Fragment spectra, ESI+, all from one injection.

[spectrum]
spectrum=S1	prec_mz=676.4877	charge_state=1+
57.0704 162 C4H9+
58.0656 42 C3H8N+
67.0546 62 C5H7+
69.0702 182 C5H9+
81.0700 249 C6H9+
83.0859 193 C6H11+
85.1016 49 C6H13+
95.0855 210 C7H11+
97.1012 155 C7H13+
109.1010 208 C8H13+
111.1169 57 C8H15+
123.1165 135 C9H15+
135.1161 144 C10H15+
149.1319 57 C11H17+
184.0727 308 C5H15NO4P+
237.2205 52 C16H29O+
521.4531 158
535.4703 999 C34H63O4+ (C2H8NO4P lost)
Call: Composition C36H71NO8P+; not identified further. Likely class: Glycerophospholipids. (p = 1.00). tR 19.9 min.

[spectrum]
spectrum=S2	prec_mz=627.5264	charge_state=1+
70.0654 166 C4H8N+
115.0864 999 C5H11N2O+
116.0706 69 C5H10NO2+
333.2882 66 C21H37N2O+
351.2985 200
352.2824 142
369.3084 30
Call: Ion C36H71N2O6+, likely [M+H]+ of C36H70N2O6; structure open. Likely class: Carboxylic acids and derivatives. (p = 0.92). tR 19.9 min.

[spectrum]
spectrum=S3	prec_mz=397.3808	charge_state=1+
57.0704 243 C4H9+
81.0702 232 C6H9+
83.0858 284 C6H11+
95.0858 432 C7H11+
109.1008 354 C8H13+
123.1166 380 C9H15+
135.1165 314 C10H15+
137.1322 361 C10H17+
147.1158 183 C11H15+
149.1317 239 C11H17+
161.1315 180 C12H17+
177.1628 189 C13H21+
189.1631 333 C14H21+
229.1939 237 C17H25+ (C12H24 lost)
231.2103 286 C17H27+ (C12H22 lost)
243.2094 371 C18H27+ (C11H22 lost)
259.2415 197 C19H31+ (C10H18 lost)
397.3808 999 C29H49+ (precursor)
Call: Composition C29H49+; not identified further. Likely class: Steroids and steroid derivatives. (p = 0.99). tR 19.9 min.

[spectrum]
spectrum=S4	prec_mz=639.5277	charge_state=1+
70.0656 222 C4H8N+
115.0864 999 C5H11N2O+
116.0703 85 C5H10NO2+
133.0969 37
237.2209 43 C16H29O+
333.2887 76 C21H37N2O+
351.2986 186 C21H39N2O2+
352.2831 107 C21H38NO3+
369.3093 54 C21H41N2O3+
Call: Ion C37H71N2O6+, likely [M+H]+ of C37H70N2O6; structure open. Likely class: Carboxylic acids and derivatives. (p = 0.90). tR 20.0 min.

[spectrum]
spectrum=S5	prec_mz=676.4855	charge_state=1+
57.0705 144 C4H9+
67.0546 85 C5H7+
67.0855 93
69.0703 106 C5H9+
71.0859 85 C5H11+
81.0702 192 C6H9+
83.0859 154 C6H11+
85.1014 84 C6H13+
95.0856 206 C7H11+
97.1011 136 C7H13+
109.1010 162 C8H13+
121.1012 81 C9H13+
123.1162 146 C9H15+
135.1164 87 C10H15+
149.1325 75 C11H17+
184.0724 285 C5H15NO4P+
521.4545 119 C33H61O4+ (C3H10NO4P lost)
535.4698 999 C34H63O4+ (C2H8NO4P lost)
Call: Composition C36H71NO8P+; not identified further. Likely class: Glycerophospholipids. (p = 1.00). tR 20.0 min.

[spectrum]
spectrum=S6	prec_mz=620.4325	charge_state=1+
57.0706 500 C4H9+
87.0445 205 C4H7O2+
89.0602 999 C4H9O2+
121.0650 203 C8H9O+
131.0702 60 C6H11O3+
133.0860 669 C6H13O3+
147.0804 98 C10H11O+
165.0909 205 C10H13O2+
177.1126 136 C8H17O4+
184.0732 120 C9H12O4+•
209.1173 65 C12H17O3+
233.1901 339 C16H25O+
277.2159 468 C18H29O2+
334.2389 87
Call: Ion C32H62NO10+, likely [M+NH4]+ of C32H58O10; structure open. (p = 0.98). tR 20.0 min.
Possible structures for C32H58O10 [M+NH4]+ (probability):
  48% Igepal CA, CC(C)(C)CC(C)(C)c1ccc(OCCOCCOCCOCCOCCOCCOCCOCCOCCO)cc1
  10% CCCCCCCCc1ccc(OCCOCCOCCOCCOCCOCCOCCOCCOCCO)cc1
  42% something else

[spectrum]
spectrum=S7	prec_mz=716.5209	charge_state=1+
58.0657 43 C3H8N+
67.0548 43 C5H7+
69.0707 45 C5H9+
81.0702 112 C6H9+
83.0862 90 C6H11+
86.0971 37
95.0860 109 C7H11+
97.1017 55 C7H13+
121.1014 40
123.1171 34
135.1167 131 C10H15+
149.1319 38
184.0734 999 C5H15NO4P+
237.2210 42 C16H29O+
265.2534 40
561.4868 137 C36H65O4+ (C3H10NO4P lost)
575.5033 259 C37H67O4+ (C2H8NO4P lost)
Call: Composition C39H75NO8P+; not identified further. Likely class: Glycerophospholipids. (p = 0.98). tR 20.1 min.

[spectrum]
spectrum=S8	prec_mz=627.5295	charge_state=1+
70.0655 207 C4H8N+
115.0864 999 C5H11N2O+
116.0704 95 C5H10NO2+
133.0969 40
333.2883 77 C21H37N2O+
351.2990 169 C21H39N2O2+
352.2827 129 C21H38NO3+
365.3159 39
369.3094 81 C21H41N2O3+
Call: Ion C36H71N2O6+, likely [M+H]+ of C36H70N2O6; structure open. Likely class: Carboxylic acids and derivatives. (p = 0.92). tR 20.1 min.

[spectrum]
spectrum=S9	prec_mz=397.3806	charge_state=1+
69.0702 150 C5H9+
71.0861 150 C5H11+
81.0701 281 C6H9+
83.0857 262 C6H11+
95.0858 440 C7H11+
109.1010 276 C8H13+
123.1167 317 C9H15+
135.1166 246 C10H15+
137.1321 366 C10H17+
149.1318 247 C11H17+
163.1475 160 C12H19+
175.1473 165 C13H19+
189.1637 192 C14H21+
231.2100 216 C17H27+ (C12H22 lost)
243.2078 291
245.2260 190 C18H29+ (C11H20 lost)
259.2411 147 C19H31+ (C10H18 lost)
397.3817 999 C29H49+ (precursor)
Call: Composition C29H49+; not identified further. Likely class: Steroids and steroid derivatives. (p = 0.99). tR 20.1 min.

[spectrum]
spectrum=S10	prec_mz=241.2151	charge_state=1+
55.0548 40 C4H7+ (C11H22O2 lost)
67.0547 63 C5H7+ (C10H22O2 lost)
69.0703 132 C5H9+ (C10H20O2 lost)
71.0494 60 C4H7O+ (C11H22O lost)
81.0700 245 C6H9+ (C9H20O2 lost)
83.0859 193 C6H11+ (C9H18O2 lost)
85.0651 41 C5H9O+ (C10H20O lost)
95.0856 258 C7H11+ (C8H18O2 lost)
97.1012 96 C7H13+ (C8H16O2 lost)
107.0857 49 C8H11+ (C7H18O2 lost)
109.1011 339 C8H13+ (C7H16O2 lost)
121.1012 112 C9H13+ (C6H16O2 lost)
123.1168 266 C9H15+ (C6H14O2 lost)
135.1163 155
149.1319 141
163.1478 48 C12H19+ (C3H10O2 lost)
205.1944 101 C15H25+ (2 H2O lost)
241.2152 999 C15H29O2+ (precursor)
Call: Composition C15H29O2+; not identified further. (p = 0.99). tR 20.1 min.

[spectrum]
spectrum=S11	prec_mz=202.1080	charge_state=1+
67.8961 41
128.9505 93
161.0815 999 C8H9N4+ (C2H3N lost)
179.0921 200
202.1078 201 C10H12N5+ (precursor)
Call: Composition C10H12N5+; not identified further. (p = 0.99). tR 20.2 min.

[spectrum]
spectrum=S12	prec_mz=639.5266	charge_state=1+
70.0655 208 C4H8N+
115.0864 999 C5H11N2O+
116.0704 83 C5H10NO2+
159.0755 43 C6H11N2O3+
333.2870 101
351.2986 170 C21H39N2O2+
352.2832 124 C21H38NO3+
369.3098 87 C21H41N2O3+
Call: Ion C37H71N2O6+, likely [M+H]+ of C37H70N2O6; structure open. Likely class: Carboxylic acids and derivatives. (p = 0.90). tR 20.2 min.

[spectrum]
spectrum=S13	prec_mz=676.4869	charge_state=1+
57.0705 153 C4H9+
67.0545 98 C5H7+
69.0702 187 C5H9+
71.0857 130 C5H11+
74.0967 47 C4H12N+
81.0701 171 C6H9+
83.0857 212 C6H11+
85.1013 103 C6H13+
95.0855 290 C7H11+
97.1013 151 C7H13+
109.1010 192 C8H13+
111.1167 78 C8H15+
123.1164 114 C9H15+
135.1165 97 C10H15+
184.0727 326 C5H15NO4P+
237.2206 47 C16H29O+
521.4521 99
535.4699 999 C34H63O4+ (C2H8NO4P lost)
Call: Composition C36H71NO8P+; not identified further. Likely class: Glycerophospholipids. (p = 1.00). tR 20.2 min.

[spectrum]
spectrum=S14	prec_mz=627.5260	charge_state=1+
70.0655 185 C4H8N+
115.0864 999 C5H11N2O+
116.0704 89 C5H10NO2+
133.0971 32
141.0655 36
159.0759 44 C6H11N2O3+
333.2881 77 C21H37N2O+
351.2991 188 C21H39N2O2+
352.2840 127 C21H38NO3+
365.3174 30
369.3092 68 C21H41N2O3+
Call: Ion C36H71N2O6+, likely [M+H]+ of C36H70N2O6; structure open. Likely class: Carboxylic acids and derivatives. (p = 0.92). tR 20.3 min.

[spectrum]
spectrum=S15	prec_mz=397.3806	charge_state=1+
57.0704 156 C4H9+
71.0858 174 C5H11+
81.0699 245 C6H9+
83.0861 215 C6H11+
95.0856 507 C7H11+
97.1011 157 C7H13+
109.1014 258 C8H13+
121.1008 181 C9H13+
123.1164 275 C9H15+
135.1162 310 C10H15+
137.1319 314 C10H17+
149.1320 186 C11H17+
189.1630 230 C14H21+
231.2102 269 C17H27+ (C12H22 lost)
243.2094 310 C18H27+ (C11H22 lost)
259.2411 216 C19H31+ (C10H18 lost)
271.2401 157
397.3813 999 C29H49+ (precursor)
Call: Composition C29H49+; not identified further. Likely class: Steroids and steroid derivatives. (p = 0.99). tR 20.3 min.

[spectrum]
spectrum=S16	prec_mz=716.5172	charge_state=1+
58.0656 40 C3H8N+
69.0701 50 C5H9+
81.0700 136 C6H9+
83.0858 100 C6H11+
86.0965 42 C5H12N+
95.0855 140 C7H11+
97.1010 52 C7H13+
109.1011 50 C8H13+
121.1007 55 C9H13+
135.1162 41 C10H15+
184.0726 999 C5H15NO4P+
561.4838 143
575.5001 291 C37H67O4+ (C2H8NO4P lost)
Call: Composition C39H75NO8P+; not identified further. Likely class: Glycerophospholipids. (p = 1.00). tR 20.3 min.

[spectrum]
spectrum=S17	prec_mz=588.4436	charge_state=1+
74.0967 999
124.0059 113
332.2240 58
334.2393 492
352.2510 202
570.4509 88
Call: No confident match or formula. tR 20.3 min.

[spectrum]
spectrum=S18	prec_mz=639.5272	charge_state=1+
70.0655 246 C4H8N+
115.0863 999 C5H11N2O+
116.0705 111 C5H10NO2+
133.0970 52 C5H13N2O2+
159.0763 38
333.2881 83
351.2988 180 C21H39N2O2+
352.2823 118
369.3101 68 C21H41N2O3+
Call: Ion C37H71N2O6+, likely [M+H]+ of C37H70N2O6; structure open. Likely class: Carboxylic acids and derivatives. (p = 0.91). tR 20.4 min.

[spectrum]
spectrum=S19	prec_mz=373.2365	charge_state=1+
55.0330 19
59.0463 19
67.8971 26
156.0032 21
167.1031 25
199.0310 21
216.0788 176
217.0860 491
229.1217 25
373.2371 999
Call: Not annotated. tR 20.4 min.

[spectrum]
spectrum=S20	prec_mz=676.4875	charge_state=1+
57.0704 149 C4H9+
67.0546 77 C5H7+
69.0703 129 C5H9+
71.0859 105 C5H11+
81.0701 187 C6H9+
83.0858 168 C6H11+
85.1013 83 C6H13+
95.0856 247 C7H11+
97.1012 141 C7H13+
109.1011 208 C8H13+
111.1167 94 C8H15+
121.1010 97 C9H13+
123.1166 108 C9H15+
137.1319 69 C10H17+
149.1323 78 C11H17+
184.0726 299 C5H15NO4P+
521.4526 99
535.4703 999 C34H63O4+ (C2H8NO4P lost)
Call: Composition C36H71NO8P+; not identified further. Likely class: Glycerophospholipids. (p = 1.00). tR 20.4 min.

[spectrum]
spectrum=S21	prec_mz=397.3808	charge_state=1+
71.0859 168 C5H11+
81.0701 302 C6H9+
83.0858 245 C6H11+
95.0856 423 C7H11+
97.1013 220 C7H13+
109.1012 378 C8H13+
121.1009 174 C9H13+
123.1166 343 C9H15+
135.1164 251 C10H15+
137.1320 347 C10H17+
149.1320 232 C11H17+
189.1631 269 C14H21+
217.1937 190 C16H25+ (C13H24 lost)
231.2103 211 C17H27+ (C12H22 lost)
243.2095 381 C18H27+ (C11H22 lost)
259.2411 168 C19H31+ (C10H18 lost)
285.2573 190 C21H33+ (C8H16 lost)
397.3813 999 C29H49+ (precursor)
Call: Composition C29H49+; not identified further. Likely class: Steroids and steroid derivatives. (p = 0.99). tR 20.4 min.

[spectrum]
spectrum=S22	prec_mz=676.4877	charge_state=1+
57.0704 120 C4H9+
67.0546 79 C5H7+
69.0702 155 C5H9+
71.0859 125 C5H11+
81.0700 205 C6H9+
83.0858 143 C6H11+
85.1013 61 C6H13+
95.0856 191 C7H11+
97.1012 137 C7H13+
109.1010 154 C8H13+
111.1168 64 C8H15+
123.1164 136 C9H15+
135.1162 92 C10H15+
137.1321 80 C10H17+
184.0725 248 C5H15NO4P+
237.2202 77 C16H29O+
521.4559 126 C33H61O4+ (C3H10NO4P lost)
535.4698 999 C34H63O4+ (C2H8NO4P lost)
Call: Composition C36H71NO8P+; not identified further. Likely class: Glycerophospholipids. (p = 1.00). tR 20.6 min.

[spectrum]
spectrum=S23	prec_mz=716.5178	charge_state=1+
58.0656 35
69.0702 43 C5H9+
81.0701 135 C6H9+
83.0858 110 C6H11+
86.0968 49 C5H12N+
95.0857 117 C7H11+
97.1013 40 C7H13+
109.1012 76 C8H13+
121.1007 40
123.1165 32
135.1162 102 C10H15+
184.0726 999 C5H15NO4P+
237.2209 104 C16H29O+
561.4852 200 C36H65O4+ (C3H10NO4P lost)
575.5031 310 C37H67O4+ (C2H8NO4P lost)
Call: Composition C39H75NO8P+; not identified further. Likely class: Glycerophospholipids. (p = 0.98). tR 20.6 min.

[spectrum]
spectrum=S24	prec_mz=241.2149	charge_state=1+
57.0339 77 C3H5O+ (C12H24O lost)
57.0703 96 C4H9+ (C11H20O2 lost)
67.9048 87
69.0702 250 C5H9+ (C10H20O2 lost)
71.0496 74 C4H7O+ (C11H22O lost)
81.0700 338 C6H9+ (C9H20O2 lost)
83.0857 89 C6H11+ (C9H18O2 lost)
95.0855 407 C7H11+ (C8H18O2 lost)
97.1012 92 C7H13+ (C8H16O2 lost)
99.0801 73 C6H11O+ (C9H18O lost)
109.1013 435 C8H13+ (C7H16O2 lost)
121.1008 121 C9H13+ (C6H16O2 lost)
123.1168 218 C9H15+ (C6H14O2 lost)
135.1160 124
149.1323 122
163.1469 133 C12H19+ (C3H10O2 lost)
205.1935 100
241.2149 999 C15H29O2+ (precursor)
Call: Composition C15H29O2+; not identified further. (p = 0.99). tR 20.6 min.

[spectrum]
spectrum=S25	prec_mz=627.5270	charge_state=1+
70.0655 177 C4H8N+
115.0864 999 C5H11N2O+
116.0705 88 C5H10NO2+
133.0966 33
159.0759 40
333.2880 74
351.2986 191 C21H39N2O2+
352.2831 101 C21H38NO3+
369.3085 76
Call: Ion C36H71N2O6+, likely [M+H]+ of C36H70N2O6; structure open. Likely class: Carboxylic acids and derivatives. (p = 0.92). tR 20.6 min.

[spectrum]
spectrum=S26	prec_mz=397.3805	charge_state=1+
81.0700 226 C6H9+
83.0857 202 C6H11+
95.0856 404 C7H11+
107.0858 220 C8H11+
109.1011 390 C8H13+
119.0854 176 C9H11+
121.1006 205 C9H13+
123.1163 265 C9H15+
135.1162 331 C10H15+
137.1317 370 C10H17+
147.1165 261 C11H15+
149.1317 265 C11H17+
161.1318 215 C12H17+
189.1626 228 C14H21+
231.2099 213 C17H27+ (C12H22 lost)
243.2100 309 C18H27+ (C11H22 lost)
285.2571 184 C21H33+ (C8H16 lost)
397.3810 999 C29H49+ (precursor)
Call: Composition C29H49+; not identified further. Likely class: Steroids and steroid derivatives. (p = 0.99). tR 20.6 min.

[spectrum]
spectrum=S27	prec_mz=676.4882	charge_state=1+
57.0704 121 C4H9+
67.0546 73 C5H7+
69.0703 153 C5H9+
71.0859 120 C5H11+
81.0701 199 C6H9+
83.0857 186 C6H11+
85.1012 66 C6H13+
95.0856 230 C7H11+
97.1013 143 C7H13+
109.1010 182 C8H13+
111.1169 97 C8H15+
121.1009 112 C9H13+
123.1166 128 C9H15+
135.1161 75 C10H15+
149.1319 77 C11H17+
184.0727 234 C5H15NO4P+
521.4565 120 C33H61O4+ (C3H10NO4P lost)
535.4702 999 C34H63O4+ (C2H8NO4P lost)
Call: Composition C36H71NO8P+; not identified further. Likely class: Glycerophospholipids. (p = 1.00). tR 20.7 min.

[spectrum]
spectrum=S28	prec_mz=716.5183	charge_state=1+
58.0656 32
66.9789 81
69.0702 77 C5H9+
81.0700 69 C6H9+
83.0858 93 C6H11+
95.0858 115 C7H11+
97.1011 61 C7H13+
109.1011 66 C8H13+
121.1011 82 C9H13+
135.1167 69 C10H15+
149.1324 32
184.0727 999 C5H15NO4P+
237.2210 59 C16H29O+
561.4853 157 C36H65O4+ (C3H10NO4P lost)
575.5023 284 C37H67O4+ (C2H8NO4P lost)
Call: Composition C39H75NO8P+; not identified further. Likely class: Glycerophospholipids. (p = 0.98). tR 20.7 min.

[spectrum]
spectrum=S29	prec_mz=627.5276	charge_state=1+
70.0655 187 C4H8N+
115.0863 999 C5H11N2O+
116.0703 63 C5H10NO2+
133.0967 30
159.0758 30
333.2882 88 C21H37N2O+
351.2990 188 C21H39N2O2+
352.2832 125 C21H38NO3+
365.3145 31
369.3100 86 C21H41N2O3+
Call: Ion C36H71N2O6+, likely [M+H]+ of C36H70N2O6; structure open. Likely class: Carboxylic acids and derivatives. (p = 0.92). tR 20.8 min.

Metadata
Species: Erythrobacter vulgaris
Acquired on: Q Exactive Plus
Preparation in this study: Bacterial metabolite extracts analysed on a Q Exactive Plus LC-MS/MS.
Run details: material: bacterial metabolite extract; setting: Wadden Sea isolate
Title: microbeMASST submission MPI Bremen
Tags: Bacteria, Metabolite extract
